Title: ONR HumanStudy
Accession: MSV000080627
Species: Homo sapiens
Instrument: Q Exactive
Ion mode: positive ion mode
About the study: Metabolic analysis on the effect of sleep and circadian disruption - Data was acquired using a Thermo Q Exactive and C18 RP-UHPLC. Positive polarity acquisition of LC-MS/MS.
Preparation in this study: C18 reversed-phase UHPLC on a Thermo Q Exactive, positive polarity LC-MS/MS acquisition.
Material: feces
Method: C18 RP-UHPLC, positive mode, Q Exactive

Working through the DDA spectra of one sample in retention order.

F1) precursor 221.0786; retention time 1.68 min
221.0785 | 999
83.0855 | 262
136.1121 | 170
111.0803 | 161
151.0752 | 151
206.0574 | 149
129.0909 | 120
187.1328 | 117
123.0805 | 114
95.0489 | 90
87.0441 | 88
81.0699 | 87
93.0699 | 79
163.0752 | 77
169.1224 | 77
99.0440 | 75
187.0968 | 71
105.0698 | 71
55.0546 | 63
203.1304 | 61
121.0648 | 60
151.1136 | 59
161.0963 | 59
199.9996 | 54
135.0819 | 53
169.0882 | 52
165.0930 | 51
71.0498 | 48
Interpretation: Likely formula C10H14O4 ([M+Na]+, ion C10H14NaO4+).
Annotated peaks: m/z 55.0546 C4H7+ loss of C6H7NaO4 | m/z 71.0498 C4H7O+ loss of C6H7NaO3 | m/z 81.0699 C6H9+ loss of C4H5NaO4 | m/z 83.0855 C6H11+ loss of C4H3NaO4 | m/z 87.0441 C4H7O2+ loss of C6H7NaO2 | m/z 93.0699 C7H9+ loss of C3H5NaO4 | m/z 95.0489 C6H7O+ loss of C4H7NaO3 | m/z 99.0440 C5H7O2+ loss of C5H7NaO2 | m/z 105.0698 C8H9+ loss of C2H5NaO4 | m/z 111.0803 C7H11O+ loss of C3H3NaO3 | m/z 121.0648 C8H9O+ loss of C2H5NaO3 | m/z 129.0909 C7H13O2+ loss of C3HNaO2 | m/z 151.0752 C9H11O2+ loss of CH3NaO2 | m/z 163.0752 C10H11O2+ loss of H3NaO2 | m/z 221.0785 C10H14NaO4+ precursor

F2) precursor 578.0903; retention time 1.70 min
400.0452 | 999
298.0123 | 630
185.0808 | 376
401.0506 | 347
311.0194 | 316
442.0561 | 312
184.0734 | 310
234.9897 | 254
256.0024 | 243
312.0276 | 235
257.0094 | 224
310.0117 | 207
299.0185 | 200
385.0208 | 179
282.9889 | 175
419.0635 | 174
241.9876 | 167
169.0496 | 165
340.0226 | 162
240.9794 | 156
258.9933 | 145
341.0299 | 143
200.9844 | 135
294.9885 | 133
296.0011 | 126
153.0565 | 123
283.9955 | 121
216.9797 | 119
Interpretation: Unknown.

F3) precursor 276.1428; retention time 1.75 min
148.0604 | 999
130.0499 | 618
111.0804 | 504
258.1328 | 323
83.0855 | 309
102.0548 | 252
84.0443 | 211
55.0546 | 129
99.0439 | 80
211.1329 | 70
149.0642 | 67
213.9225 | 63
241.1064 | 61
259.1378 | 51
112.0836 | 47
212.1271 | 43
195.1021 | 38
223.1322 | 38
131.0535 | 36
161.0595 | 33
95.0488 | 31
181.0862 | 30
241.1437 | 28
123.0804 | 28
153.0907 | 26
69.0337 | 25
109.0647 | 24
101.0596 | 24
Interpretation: Likely formula C12H21NO6 ([M+H]+, ion C12H22NO6+). Class: Carboxylic acids and derivatives.
Annotated peaks: m/z 55.0546 C4H7+ | m/z 83.0855 C6H11+ loss of C6H11NO6 | m/z 84.0443 C4H6NO+ loss of C8H16O5 | m/z 99.0439 C5H7O2+ loss of C7H15NO4 | m/z 102.0548 C4H8NO2+ loss of C8H14O4 | m/z 111.0804 C7H11O+ loss of C5H11NO5 | m/z 130.0499 C5H8NO3+ loss of C7H14O3 | m/z 148.0604 C5H10NO4+ loss of C7H12O2 | m/z 212.1271 C11H18NO3+ loss of CH2O2 + H2O | m/z 241.1064 C12H17O5+ loss of H2O + NH3 | m/z 258.1328 C12H20NO5+ loss of H2O
Candidates for C12H21NO6 [M+H]+, with the chance of each: 2-(3-hydroxyheptanoylamino)pentanedioic acid, CCCCC(O)CC(=O)NC(CCC(=O)O)C(=O)O (in silico), p=0.10 | CCCC(O)CCC(=O)NC(CCC(=O)O)C(=O)O (in silico), p=0.08 | not listed, p=0.82

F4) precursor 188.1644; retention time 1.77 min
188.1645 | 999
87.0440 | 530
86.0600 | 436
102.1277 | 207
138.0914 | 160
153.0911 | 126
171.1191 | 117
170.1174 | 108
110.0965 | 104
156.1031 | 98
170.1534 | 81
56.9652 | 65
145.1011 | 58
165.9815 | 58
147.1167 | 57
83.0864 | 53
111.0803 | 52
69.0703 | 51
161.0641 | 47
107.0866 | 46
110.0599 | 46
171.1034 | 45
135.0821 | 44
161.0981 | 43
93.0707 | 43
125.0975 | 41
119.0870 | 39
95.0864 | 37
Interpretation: Likely formula C10H21NO2 ([M+H]+, ion C10H22NO2+).
Annotated peaks: m/z 69.0703 C5H9+ loss of C5H13NO2 | m/z 83.0864 C6H11+ loss of C4H11NO2 | m/z 86.0600 C4H8NO+ loss of C6H14O | m/z 87.0440 C4H7O2+ loss of C6H15N | m/z 93.0707 C7H9+ loss of C3H13NO2 | m/z 95.0864 C7H11+ loss of C3H11NO2 | m/z 102.1277 C6H16N+ loss of C4H6O2 | m/z 107.0866 C8H11+ loss of C2H11NO2 | m/z 110.0965 C7H12N+ loss of C3H10O2 | m/z 111.0803 C7H11O+ loss of C3H11NO | m/z 170.1534 C10H20NO+ loss of H2O | m/z 188.1645 C10H22NO2+ precursor
Candidates for C10H21NO2 [M+H]+, with the chance of each: 4-(hexylamino)butanoic acid, CCCCCCNCCCC(=O)O, p=0.15 | not listed, p=0.85

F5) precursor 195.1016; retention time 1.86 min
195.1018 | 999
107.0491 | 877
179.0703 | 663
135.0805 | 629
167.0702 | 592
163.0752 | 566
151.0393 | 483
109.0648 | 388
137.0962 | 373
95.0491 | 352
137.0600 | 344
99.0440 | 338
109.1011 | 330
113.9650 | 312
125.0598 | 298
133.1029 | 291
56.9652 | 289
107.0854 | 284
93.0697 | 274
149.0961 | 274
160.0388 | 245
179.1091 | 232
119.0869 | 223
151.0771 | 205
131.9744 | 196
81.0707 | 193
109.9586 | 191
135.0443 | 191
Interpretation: Ion formula C11H15O3+; adduct and structure open.
Annotated peaks: m/z 81.0707 C6H9+ loss of C5H6O3 | m/z 93.0697 C7H9+ loss of C4H6O3 | m/z 95.0491 C6H7O+ loss of C5H8O2 | m/z 99.0440 C5H7O2+ loss of C6H8O | m/z 107.0491 C7H7O+ loss of C4H8O2 | m/z 107.0854 C8H11+ loss of C3H4O3 | m/z 109.0648 C7H9O+ loss of C4H6O2 | m/z 109.1011 C8H13+ loss of C3H2O3 | m/z 119.0869 C9H11+ loss of C2H4O3 | m/z 125.0598 C7H9O2+ loss of C4H6O | m/z 135.0443 C8H7O2+ loss of C3H8O | m/z 137.0600 C8H9O2+ loss of C3H6O | m/z 137.0962 C9H13O+ loss of C2H2O2 | m/z 149.0961 C10H13O+ loss of CH2O2 | m/z 151.0393 C8H7O3+ loss of C3H8 | m/z 163.0752 C10H11O2+ loss of CH4O | m/z 167.0702 C9H11O3+ loss of C2H4 | m/z 179.0703 C10H11O3+ loss of CH4 | m/z 195.1018 C11H15O3+ precursor
Candidates for C11H14O3 [M+H]+, with the chance of each: 2,6-Dimethoxy-4-(1-propenyl)phenol, CC=Cc1cc(OC)c(O)c(OC)c1, p=0.12 | not listed, p=0.88

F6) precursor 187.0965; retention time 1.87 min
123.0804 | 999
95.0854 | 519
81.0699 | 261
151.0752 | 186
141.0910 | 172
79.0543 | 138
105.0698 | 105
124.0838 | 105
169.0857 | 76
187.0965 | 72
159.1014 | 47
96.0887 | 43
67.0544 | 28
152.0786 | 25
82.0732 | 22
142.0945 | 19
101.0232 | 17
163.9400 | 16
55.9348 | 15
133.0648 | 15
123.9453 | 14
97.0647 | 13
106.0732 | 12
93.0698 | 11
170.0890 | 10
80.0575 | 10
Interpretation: Ion formula C9H15O4+; adduct and structure open.
Annotated peaks: m/z 79.0543 C6H7+ loss of C3H8O4 | m/z 81.0699 C6H9+ loss of C3H6O4 | m/z 95.0854 C7H11+ loss of C2H4O4 | m/z 105.0698 C8H9+ loss of CH6O4 | m/z 141.0910 C8H13O2+ loss of CH2O2 | m/z 151.0752 C9H11O2+ loss of 2 H2O | m/z 159.1014 C8H15O3+ loss of CO | m/z 169.0857 C9H13O3+ loss of H2O | m/z 187.0965 C9H15O4+ precursor

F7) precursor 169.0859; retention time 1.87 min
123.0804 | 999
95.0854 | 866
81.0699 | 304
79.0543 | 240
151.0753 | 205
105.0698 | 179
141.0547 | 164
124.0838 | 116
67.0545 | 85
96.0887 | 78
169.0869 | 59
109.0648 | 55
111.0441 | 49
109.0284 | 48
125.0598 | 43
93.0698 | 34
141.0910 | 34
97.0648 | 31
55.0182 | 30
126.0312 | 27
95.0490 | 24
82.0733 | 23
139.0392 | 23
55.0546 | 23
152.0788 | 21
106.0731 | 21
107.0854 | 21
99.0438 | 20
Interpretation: Ion formula C9H13O3+; adduct and structure open.
Annotated peaks: m/z 67.0545 C5H7+ loss of C4H6O3 | m/z 79.0543 C6H7+ loss of C3H6O3 | m/z 81.0699 C6H9+ loss of C3H4O3 | m/z 95.0854 C7H11+ loss of C2H2O3 | m/z 105.0698 C8H9+ loss of CH2O2 + H2O | m/z 109.0284 C6H5O2+ loss of C3H8O | m/z 109.0648 C7H9O+ loss of C2H4O2 | m/z 111.0441 C6H7O2+ loss of C3H6O | m/z 125.0598 C7H9O2+ loss of C2H4O | m/z 141.0547 C7H9O3+ loss of C2H4 | m/z 151.0753 C9H11O2+ loss of H2O | m/z 169.0869 C9H13O3+ precursor

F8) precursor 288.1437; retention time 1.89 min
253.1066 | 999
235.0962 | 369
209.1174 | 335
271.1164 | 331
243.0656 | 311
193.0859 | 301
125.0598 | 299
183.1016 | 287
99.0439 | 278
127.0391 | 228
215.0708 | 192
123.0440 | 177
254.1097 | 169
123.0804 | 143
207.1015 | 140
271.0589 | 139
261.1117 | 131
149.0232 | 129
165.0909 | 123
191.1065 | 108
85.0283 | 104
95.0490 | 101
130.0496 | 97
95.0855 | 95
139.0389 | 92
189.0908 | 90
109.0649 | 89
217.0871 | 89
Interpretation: Likely formula C13H18O6 ([M+NH4]+, ion C13H22NO6+).
Annotated peaks: m/z 85.0283 C4H5O2+ | m/z 95.0490 C6H7O+ loss of C7H15NO5 | m/z 95.0855 C7H11+ loss of C6H11NO6 | m/z 99.0439 C5H7O2+ loss of C8H15NO4 | m/z 109.0649 C7H9O+ loss of C6H13NO5 | m/z 123.0440 C7H7O2+ loss of C6H15NO4 | m/z 125.0598 C7H9O2+ loss of C6H13NO4 | m/z 127.0391 C6H7O3+ loss of C7H15NO3 | m/z 139.0389 C7H7O3+ loss of C6H15NO3 | m/z 149.0232 C8H5O3+ loss of C5H17NO3 | m/z 165.0909 C10H13O2+ loss of C3H9NO4 | m/z 183.1016 C10H15O3+ loss of C3H7NO3 | m/z 189.0908 C12H13O2+ loss of CH9NO4 | m/z 191.1065 C12H15O2+ loss of CH7NO4 | m/z 193.0859 C11H13O3+ loss of C2H9NO3 | m/z 207.1015 C12H15O3+ loss of CH7NO3 | m/z 209.1174 C12H17O3+ loss of CH5NO3 | m/z 217.0871 C13H13O3+ loss of H9NO3 | m/z 235.0962 C13H15O4+ loss of 2 H2O + NH3 | m/z 253.1066 C13H17O5+ loss of H2O + NH3 | m/z 271.1164 C13H19O6+ loss of NH3
Candidates for C13H18O6 [M+NH4]+, with the chance of each: 3,6,9,12-tetraoxotridecanoic acid, CC(=O)CCC(=O)CCC(=O)CCC(=O)CC(=O)O, p=0.15 | CC(=O)C1(C)CC2(CC(C)(C(C)O)OC2=O)C(=O)O1 (in silico), p=0.03 | not listed, p=0.82

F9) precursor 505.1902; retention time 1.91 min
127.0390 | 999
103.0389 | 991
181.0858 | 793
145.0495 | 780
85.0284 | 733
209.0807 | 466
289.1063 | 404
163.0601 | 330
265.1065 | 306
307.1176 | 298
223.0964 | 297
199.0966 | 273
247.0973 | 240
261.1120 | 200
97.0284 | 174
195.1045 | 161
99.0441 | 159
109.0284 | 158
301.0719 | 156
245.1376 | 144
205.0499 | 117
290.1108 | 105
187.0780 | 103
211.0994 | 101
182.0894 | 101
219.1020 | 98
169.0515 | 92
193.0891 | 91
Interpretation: Likely formula C22H32O13 ([M+H]+, ion C22H33O13+).
Annotated peaks: m/z 85.0284 C4H5O2+ | m/z 97.0284 C5H5O2+ | m/z 99.0441 C5H7O2+ | m/z 103.0389 C4H7O3+ | m/z 109.0284 C6H5O2+ | m/z 127.0390 C6H7O3+ | m/z 145.0495 C6H9O4+ | m/z 163.0601 C6H11O5+ | m/z 181.0858 C10H13O3+ | m/z 199.0966 C10H15O4+ | m/z 205.0499 C11H9O4+ | m/z 209.0807 C11H13O4+ | m/z 219.1020 C13H15O3+ | m/z 223.0964 C12H15O4+ | m/z 245.1376 C12H21O5+ | m/z 247.0973 C14H15O4+ | m/z 261.1120 C15H17O4+ | m/z 265.1065 C14H17O5+ | m/z 307.1176 C16H19O6+ loss of C6H14O7

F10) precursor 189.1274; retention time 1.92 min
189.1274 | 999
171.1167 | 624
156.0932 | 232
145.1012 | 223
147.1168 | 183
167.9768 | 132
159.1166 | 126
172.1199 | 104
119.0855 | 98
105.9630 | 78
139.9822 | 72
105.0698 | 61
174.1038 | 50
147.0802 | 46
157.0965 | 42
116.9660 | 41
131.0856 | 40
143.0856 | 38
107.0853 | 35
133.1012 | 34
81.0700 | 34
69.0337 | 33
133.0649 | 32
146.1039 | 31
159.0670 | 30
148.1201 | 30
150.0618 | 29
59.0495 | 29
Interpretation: Ion formula C13H17O+; adduct and structure open.
Annotated peaks: m/z 59.0495 C3H7O+ loss of C10H10 | m/z 69.0337 C4H5O+ loss of C9H12 | m/z 81.0700 C6H9+ loss of C7H8O | m/z 105.0698 C8H9+ loss of C5H8O | m/z 107.0853 C8H11+ loss of C5H6O | m/z 119.0855 C9H11+ loss of C4H6O | m/z 131.0856 C10H11+ loss of C3H6O | m/z 133.0649 C9H9O+ loss of C4H8 | m/z 133.1012 C10H13+ loss of C3H4O | m/z 143.0856 C11H11+ loss of C2H6O | m/z 145.1012 C11H13+ loss of C2H4O | m/z 147.0802 C10H11O+ loss of C3H6 | m/z 147.1168 C11H15+ loss of C2H2O | m/z 159.1166 C12H15+ loss of CH2O | m/z 171.1167 C13H15+ loss of H2O | m/z 189.1274 C13H17O+ precursor

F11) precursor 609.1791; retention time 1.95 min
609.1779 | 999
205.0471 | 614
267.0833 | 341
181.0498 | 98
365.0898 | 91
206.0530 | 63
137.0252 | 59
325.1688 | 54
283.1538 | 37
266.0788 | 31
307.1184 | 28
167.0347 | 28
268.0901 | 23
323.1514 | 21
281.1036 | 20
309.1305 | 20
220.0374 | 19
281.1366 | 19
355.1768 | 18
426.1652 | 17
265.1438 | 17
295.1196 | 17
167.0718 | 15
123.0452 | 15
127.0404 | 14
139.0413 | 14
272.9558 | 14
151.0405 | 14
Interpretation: Likely formula C26H34O15 ([M+Na]+, ion C26H34NaO15+).
Annotated peaks: m/z 167.0347 C8H7O4+ | m/z 181.0498 C9H9O4+ | m/z 205.0471 C9H10NaO4+ | m/z 267.0833 C11H16NaO6+ | m/z 307.1184 C16H19O6+ | m/z 609.1779 C26H34NaO15+ precursor
Candidates for C26H34O15 [M+Na]+, with the chance of each: COc1cc(C(=O)OCC2OC(OC(CO)C(O)c3cc(OC)c(O)c(OC)c3)C(O)C(O)C2O)cc(OC)c1O, p=0.22 | COc1cc(C(=O)OCC2OC(Oc3c(OC)cc(C(O)C(O)CO)cc3OC)C(O)C(O)C2O)cc(OC)c1O (in silico), p=0.15 | not listed, p=0.63

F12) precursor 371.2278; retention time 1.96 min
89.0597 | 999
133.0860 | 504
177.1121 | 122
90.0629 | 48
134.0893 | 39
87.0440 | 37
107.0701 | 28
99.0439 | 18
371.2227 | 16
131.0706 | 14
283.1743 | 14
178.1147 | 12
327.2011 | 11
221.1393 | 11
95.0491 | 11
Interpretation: Octaethylene glycol, OCCOCCOCCOCCOCCOCCOCCOCCO; C16H34O9, [M+H]+. No standard was run.
Annotated peaks: m/z 89.0597 C4H9O2+ | m/z 133.0860 C6H13O3+ | m/z 177.1121 C8H17O4+ loss of C8H18O5
Candidates for C16H34O9 [M+H]+, with the chance of each: Octaethylene glycol, OCCOCCOCCOCCOCCOCCOCCOCCO, p=0.92 | not listed, p=0.08

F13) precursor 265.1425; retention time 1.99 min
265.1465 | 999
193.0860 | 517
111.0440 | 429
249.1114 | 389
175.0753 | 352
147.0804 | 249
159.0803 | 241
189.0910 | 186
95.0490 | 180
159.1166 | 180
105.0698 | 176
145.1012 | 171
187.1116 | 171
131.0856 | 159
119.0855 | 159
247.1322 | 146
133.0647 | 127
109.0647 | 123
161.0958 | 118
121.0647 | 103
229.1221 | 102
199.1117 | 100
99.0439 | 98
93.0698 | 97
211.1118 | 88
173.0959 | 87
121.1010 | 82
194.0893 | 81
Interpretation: Ion formula C15H21O4+; adduct and structure open.
Annotated peaks: m/z 93.0698 C7H9+ loss of C8H12O4 | m/z 95.0490 C6H7O+ loss of C9H14O3 | m/z 99.0439 C5H7O2+ loss of C10H14O2 | m/z 105.0698 C8H9+ loss of C7H12O4 | m/z 109.0647 C7H9O+ loss of C8H12O3 | m/z 111.0440 C6H7O2+ loss of C9H14O2 | m/z 119.0855 C9H11+ loss of C6H10O4 | m/z 121.0647 C8H9O+ loss of C7H12O3 | m/z 131.0856 C10H11+ loss of C5H10O4 | m/z 133.0647 C9H9O+ loss of C6H12O3 | m/z 145.1012 C11H13+ loss of C4H8O4 | m/z 147.0804 C10H11O+ loss of C5H10O3 | m/z 159.0803 C11H11O+ loss of C4H10O3 | m/z 159.1166 C12H15+ loss of C3H6O4 | m/z 161.0958 C11H13O+ loss of C4H8O3 | m/z 173.0959 C12H13O+ loss of C3H8O3 | m/z 175.0753 C11H11O2+ loss of C4H10O2 | m/z 187.1116 C13H15O+ loss of C2H6O3 | m/z 189.0910 C12H13O2+ loss of C3H8O2 | m/z 193.0860 C11H13O3+ loss of C4H8O | m/z 199.1117 C14H15O+ loss of CH6O3 | m/z 211.1118 C15H15O+ loss of 3 H2O | m/z 229.1221 C15H17O2+ loss of 2 H2O | m/z 247.1322 C15H19O3+ loss of H2O | m/z 249.1114 C14H17O4+ loss of CH4 | m/z 265.1465 C15H21O4+ precursor

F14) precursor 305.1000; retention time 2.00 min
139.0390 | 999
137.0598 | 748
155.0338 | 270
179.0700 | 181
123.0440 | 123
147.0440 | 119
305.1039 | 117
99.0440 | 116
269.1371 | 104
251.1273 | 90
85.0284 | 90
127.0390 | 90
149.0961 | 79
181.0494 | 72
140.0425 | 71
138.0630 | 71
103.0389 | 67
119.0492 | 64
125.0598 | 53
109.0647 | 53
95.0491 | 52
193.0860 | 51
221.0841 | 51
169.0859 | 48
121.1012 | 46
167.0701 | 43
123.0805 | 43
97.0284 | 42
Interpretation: Ion formula C16H17O6+; adduct and structure open.
Annotated peaks: m/z 85.0284 C4H5O2+ | m/z 95.0491 C6H7O+ | m/z 97.0284 C5H5O2+ | m/z 99.0440 C5H7O2+ | m/z 103.0389 C4H7O3+ | m/z 109.0647 C7H9O+ loss of C9H8O5 | m/z 119.0492 C8H7O+ loss of C8H10O5 | m/z 123.0440 C7H7O2+ loss of C9H10O4 | m/z 125.0598 C7H9O2+ loss of C9H8O4 | m/z 127.0390 C6H7O3+ loss of C10H10O3 | m/z 137.0598 C8H9O2+ loss of C8H8O4 | m/z 139.0390 C7H7O3+ loss of C9H10O3 | m/z 147.0440 C9H7O2+ loss of C7H10O4 | m/z 149.0961 C10H13O+ loss of C6H4O5 | m/z 155.0338 C7H7O4+ loss of C9H10O2 | m/z 167.0701 C9H11O3+ loss of C7H6O3 | m/z 169.0859 C9H13O3+ loss of C7H4O3 | m/z 179.0700 C10H11O3+ loss of C6H6O3 | m/z 181.0494 C9H9O4+ loss of C7H8O2 | m/z 193.0860 C11H13O3+ loss of C5H4O3 | m/z 305.1039 C16H17O6+ precursor

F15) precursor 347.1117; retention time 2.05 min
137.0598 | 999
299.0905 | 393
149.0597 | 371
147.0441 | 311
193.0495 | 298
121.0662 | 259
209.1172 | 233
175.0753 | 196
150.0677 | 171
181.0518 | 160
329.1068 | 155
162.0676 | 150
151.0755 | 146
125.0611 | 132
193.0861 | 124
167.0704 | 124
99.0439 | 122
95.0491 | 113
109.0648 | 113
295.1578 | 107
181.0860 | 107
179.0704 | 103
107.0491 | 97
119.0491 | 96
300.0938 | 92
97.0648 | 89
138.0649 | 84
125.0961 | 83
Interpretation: Ion formula C18H19O7+; adduct and structure open.
Annotated peaks: m/z 95.0491 C6H7O+ | m/z 97.0648 C6H9O+ | m/z 99.0439 C5H7O2+ | m/z 107.0491 C7H7O+ | m/z 109.0648 C7H9O+ | m/z 119.0491 C8H7O+ | m/z 121.0662 C8H9O+ | m/z 125.0611 C7H9O2+ | m/z 137.0598 C8H9O2+ | m/z 147.0441 C9H7O2+ | m/z 149.0597 C9H9O2+ loss of C9H10O5 | m/z 151.0755 C9H11O2+ loss of C9H8O5 | m/z 167.0704 C9H11O3+ loss of C9H8O4 | m/z 175.0753 C11H11O2+ loss of C7H8O5 | m/z 179.0704 C10H11O3+ loss of C8H8O4 | m/z 181.0860 C10H13O3+ loss of C8H6O4 | m/z 193.0495 C10H9O4+ loss of C8H10O3 | m/z 193.0861 C11H13O3+ loss of C7H6O4 | m/z 299.0905 C17H15O5+ loss of CH4O2
Candidates for C18H20O8 [M+H-H2O]+, with the chance of each: guaiacylglycerol-beta-vanillic acid ether, COc1cc(C(O)C(CO)Oc2ccc(C(=O)O)cc2OC)ccc1O, p=0.10 | not listed, p=0.90

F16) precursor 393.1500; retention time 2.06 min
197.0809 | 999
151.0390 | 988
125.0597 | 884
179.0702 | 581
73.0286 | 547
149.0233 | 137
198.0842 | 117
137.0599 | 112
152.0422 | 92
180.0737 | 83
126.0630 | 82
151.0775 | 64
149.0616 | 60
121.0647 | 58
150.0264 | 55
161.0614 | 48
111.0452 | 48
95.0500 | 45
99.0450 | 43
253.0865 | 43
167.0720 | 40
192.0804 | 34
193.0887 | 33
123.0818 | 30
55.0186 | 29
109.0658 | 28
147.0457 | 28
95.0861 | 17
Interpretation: Ion formula C20H25O8+; adduct and structure open.
Annotated peaks: m/z 73.0286 C3H5O2+ | m/z 95.0500 C6H7O+ | m/z 99.0450 C5H7O2+ | m/z 111.0452 C6H7O2+ | m/z 121.0647 C8H9O+ | m/z 125.0597 C7H9O2+ | m/z 137.0599 C8H9O2+ | m/z 149.0233 C8H5O3+ | m/z 151.0390 C8H7O3+ | m/z 179.0702 C10H11O3+ | m/z 197.0809 C10H13O4+ loss of C10H12O4

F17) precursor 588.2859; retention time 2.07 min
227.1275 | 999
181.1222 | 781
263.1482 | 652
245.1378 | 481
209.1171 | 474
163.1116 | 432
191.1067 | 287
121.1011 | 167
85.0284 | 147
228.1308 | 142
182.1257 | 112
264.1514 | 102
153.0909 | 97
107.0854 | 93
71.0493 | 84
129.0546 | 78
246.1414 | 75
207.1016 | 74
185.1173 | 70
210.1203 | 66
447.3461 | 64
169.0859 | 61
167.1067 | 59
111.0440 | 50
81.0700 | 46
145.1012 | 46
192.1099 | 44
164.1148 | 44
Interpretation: Ion formula C24H46NO15+; adduct and structure open.
Annotated peaks: m/z 71.0493 C4H7O+ | m/z 81.0700 C6H9+ | m/z 85.0284 C4H5O2+ | m/z 107.0854 C8H11+ | m/z 111.0440 C6H7O2+ | m/z 129.0546 C6H9O3+ | m/z 145.1012 C11H13+ | m/z 153.0909 C9H13O2+ | m/z 163.1116 C11H15O+ | m/z 167.1067 C10H15O2+ | m/z 169.0859 C9H13O3+ | m/z 181.1222 C11H17O2+ | m/z 185.1173 C10H17O3+ | m/z 191.1067 C12H15O2+ | m/z 207.1016 C12H15O3+ | m/z 209.1171 C12H17O3+ | m/z 227.1275 C12H19O4+ | m/z 245.1378 C12H21O5+ | m/z 263.1482 C12H23O6+

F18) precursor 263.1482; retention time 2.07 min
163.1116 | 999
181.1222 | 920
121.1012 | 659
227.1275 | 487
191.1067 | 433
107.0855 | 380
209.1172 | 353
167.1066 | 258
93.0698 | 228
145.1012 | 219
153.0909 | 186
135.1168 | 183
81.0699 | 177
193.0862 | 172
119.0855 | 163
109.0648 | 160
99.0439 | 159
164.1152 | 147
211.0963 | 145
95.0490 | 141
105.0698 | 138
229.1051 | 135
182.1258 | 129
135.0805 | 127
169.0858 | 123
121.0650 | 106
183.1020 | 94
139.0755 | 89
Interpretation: Likely formula C12H22O6 ([M+H]+, ion C12H23O6+).
Annotated peaks: m/z 81.0699 C6H9+ loss of C6H14O6 | m/z 93.0698 C7H9+ loss of C5H14O6 | m/z 95.0490 C6H7O+ loss of C6H16O5 | m/z 99.0439 C5H7O2+ loss of C7H16O4 | m/z 105.0698 C8H9+ loss of C4H14O6 | m/z 107.0855 C8H11+ loss of C4H12O6 | m/z 109.0648 C7H9O+ loss of C5H14O5 | m/z 119.0855 C9H11+ loss of C3H12O6 | m/z 121.0650 C8H9O+ loss of C4H14O5 | m/z 135.1168 C10H15+ loss of C2H8O6 | m/z 139.0755 C8H11O2+ loss of C4H12O4 | m/z 145.1012 C11H13+ loss of CH10O6 | m/z 153.0909 C9H13O2+ loss of C3H10O4 | m/z 163.1116 C11H15O+ loss of CH8O5 | m/z 167.1066 C10H15O2+ loss of C2H8O4 | m/z 169.0858 C9H13O3+ loss of C3H10O3 | m/z 181.1222 C11H17O2+ loss of CH6O4 | m/z 183.1020 C10H15O3+ loss of C2H8O3 | m/z 191.1067 C12H15O2+ loss of H8O4 | m/z 193.0862 C11H13O3+ loss of CH10O3 | m/z 209.1172 C12H17O3+ loss of 3 H2O | m/z 211.0963 C11H15O4+ loss of CH8O2 | m/z 227.1275 C12H19O4+ loss of 2 H2O | m/z 229.1051 C11H17O5+ loss of CH6O

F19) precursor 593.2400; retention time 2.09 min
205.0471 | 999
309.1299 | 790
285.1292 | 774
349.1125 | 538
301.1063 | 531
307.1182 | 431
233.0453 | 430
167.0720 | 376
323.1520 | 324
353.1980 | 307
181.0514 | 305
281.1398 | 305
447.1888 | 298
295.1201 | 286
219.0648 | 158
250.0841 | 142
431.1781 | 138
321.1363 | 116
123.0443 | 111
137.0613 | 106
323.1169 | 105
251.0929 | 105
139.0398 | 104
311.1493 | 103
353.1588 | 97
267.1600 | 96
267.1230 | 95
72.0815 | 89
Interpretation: Ion formula C24H42NaO15+; adduct and structure open. This ion alone may not settle the call.
Annotated peaks: m/z 123.0443 C7H7O2+ | m/z 137.0613 C8H9O2+ | m/z 139.0398 C7H7O3+ | m/z 205.0471 C9H10NaO4+ | m/z 233.0453 C12H9O5+ | m/z 251.0929 C13H15O5+ | m/z 267.1600 C15H23O4+ | m/z 281.1398 C15H21O5+ | m/z 295.1201 C15H19O6+ | m/z 321.1363 C17H21O6+ | m/z 323.1520 C17H23O6+ | m/z 353.1588 C16H26NaO7+ | m/z 353.1980 C19H29O6+ | m/z 431.1781 C16H31O13+ loss of C8H11NaO2 | m/z 447.1888 C20H31O11+ loss of C4H11NaO4

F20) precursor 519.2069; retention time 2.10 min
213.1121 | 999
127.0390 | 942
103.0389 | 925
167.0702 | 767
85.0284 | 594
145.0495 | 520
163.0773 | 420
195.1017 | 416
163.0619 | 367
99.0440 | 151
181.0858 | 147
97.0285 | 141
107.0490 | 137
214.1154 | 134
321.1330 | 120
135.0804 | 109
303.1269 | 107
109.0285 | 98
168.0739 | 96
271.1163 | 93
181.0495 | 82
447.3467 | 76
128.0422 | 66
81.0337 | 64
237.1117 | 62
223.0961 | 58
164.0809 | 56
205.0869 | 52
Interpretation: Likely formula C23H34O13 ([M+H]+, ion C23H35O13+).
Annotated peaks: m/z 81.0337 C5H5O+ | m/z 85.0284 C4H5O2+ | m/z 97.0285 C5H5O2+ | m/z 99.0440 C5H7O2+ | m/z 103.0389 C4H7O3+ | m/z 107.0490 C7H7O+ | m/z 109.0285 C6H5O2+ | m/z 127.0390 C6H7O3+ | m/z 145.0495 C6H9O4+ | m/z 167.0702 C9H11O3+ | m/z 181.0495 C9H9O4+ | m/z 181.0858 C10H13O3+ | m/z 195.1017 C11H15O3+ | m/z 205.0869 C12H13O3+ | m/z 213.1121 C11H17O4+ | m/z 223.0961 C12H15O4+ | m/z 237.1117 C13H17O4+ | m/z 271.1163 C13H19O6+ | m/z 303.1269 C10H23O10+ | m/z 321.1330 C17H21O6+ loss of C6H14O7

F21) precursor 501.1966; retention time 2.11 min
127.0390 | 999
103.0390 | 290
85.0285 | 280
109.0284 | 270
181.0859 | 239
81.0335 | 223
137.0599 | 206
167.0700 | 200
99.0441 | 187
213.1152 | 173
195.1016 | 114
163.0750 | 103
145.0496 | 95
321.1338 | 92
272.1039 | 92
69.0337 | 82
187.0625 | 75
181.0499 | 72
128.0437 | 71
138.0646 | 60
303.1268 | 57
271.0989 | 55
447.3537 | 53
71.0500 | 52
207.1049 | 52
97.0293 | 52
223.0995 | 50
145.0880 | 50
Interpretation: Ion formula C23H33O12+; adduct and structure open.
Annotated peaks: m/z 69.0337 C4H5O+ | m/z 71.0500 C4H7O+ | m/z 81.0335 C5H5O+ | m/z 85.0285 C4H5O2+ | m/z 97.0293 C5H5O2+ | m/z 99.0441 C5H7O2+ | m/z 103.0390 C4H7O3+ | m/z 109.0284 C6H5O2+ | m/z 127.0390 C6H7O3+ | m/z 137.0599 C8H9O2+ | m/z 145.0496 C6H9O4+ | m/z 163.0750 C10H11O2+ | m/z 167.0700 C9H11O3+ | m/z 181.0499 C9H9O4+ | m/z 181.0859 C10H13O3+ | m/z 195.1016 C11H15O3+ | m/z 271.0989 C16H15O4+ | m/z 303.1268 C10H23O10+ loss of C13H10O2 | m/z 321.1338 C17H21O6+ loss of C6H12O6

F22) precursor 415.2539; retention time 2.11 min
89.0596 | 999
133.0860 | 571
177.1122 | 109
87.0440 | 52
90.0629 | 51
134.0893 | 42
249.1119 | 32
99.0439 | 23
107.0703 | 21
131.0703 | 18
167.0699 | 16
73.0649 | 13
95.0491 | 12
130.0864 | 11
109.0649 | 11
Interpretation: Tentative: Nonaethylene glycol (C18H38O10, [M+H]+), OCCOCCOCCOCCOCCOCCOCCOCCOCCO, or a close isomer.
Annotated peaks: m/z 87.0440 C4H7O2+ | m/z 89.0596 C4H9O2+ | m/z 107.0703 C4H11O3+ | m/z 131.0703 C6H11O3+ | m/z 133.0860 C6H13O3+ | m/z 177.1122 C8H17O4+
